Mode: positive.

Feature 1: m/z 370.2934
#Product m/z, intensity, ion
370.294, 1000, C21H40NO4+ (precursor)
311.221, 163, C18H31O4+ loss of C3H9N
209.189, 48, C14H25O+ loss of C7H15NO3
191.179, 49, C14H23+ loss of C7H17NO4
161.132, 18, C12H17+
147.116, 17, C11H15+
144.102, 26, C7H14NO2+
135.116, 31, C10H15+
121.101, 19, C9H13+
109.101, 24, C8H13+
Result: The ion is C21H40NO4+. (p = 1.00). Observed at 5.0 min.

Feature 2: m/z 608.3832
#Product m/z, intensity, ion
221.138, 34, 
177.112, 254, C8H17O4+ from *CCOCCOCCOCCO
175.096, 35, 
133.086, 1000, C6H13O3+ from *CCOCCOCCO
131.070, 55, C6H11O3+
Result: Best structure, with high confidence: HO-PEG13-OH, OCCOCCOCCOCCOCCOCCOCCOCCOCCOCCOCCOCCOCCO (C26H54O14, [M+NH4]+). (p = 0.93). Observed at 2.5 min.
Ranked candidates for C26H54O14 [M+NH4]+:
  HO-PEG13-OH, OCCOCCOCCOCCOCCOCCOCCOCCOCCOCCOCCOCCOCCO 93%
  other 7%

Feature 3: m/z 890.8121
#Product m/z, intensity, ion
873.828, 154, 
617.610, 357, 
605.626, 117, 
603.607, 500, C41H79O2+
593.619, 237, 
591.631, 1000, 
589.636, 248, 
577.612, 365, 
575.607, 34, 
Result: The ion is C56H108NO6+. Class: Glycerolipids. (p = 0.93). Observed at 28.4 min.

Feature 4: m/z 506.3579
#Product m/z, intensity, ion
506.358, 1000, C26H53NO6P+ (precursor)
488.947, 32, 
240.935, 11, 
240.099, 131, C8H19NO5P+
184.073, 121, C5H15NO4P+
181.026, 89, C5H10O5P+
173.950, 22, 
166.062, 11, 
124.999, 32, C2H6O4P+
104.106, 265, C5H14NO+
Result: Lipid LPC O-18:2 (C26H52NO6P, [M+H]+); chains and positions are not fixed. (p = 0.92). Observed at 8.3 min.

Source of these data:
Acquired on: LTQ Velos ETD
Preparation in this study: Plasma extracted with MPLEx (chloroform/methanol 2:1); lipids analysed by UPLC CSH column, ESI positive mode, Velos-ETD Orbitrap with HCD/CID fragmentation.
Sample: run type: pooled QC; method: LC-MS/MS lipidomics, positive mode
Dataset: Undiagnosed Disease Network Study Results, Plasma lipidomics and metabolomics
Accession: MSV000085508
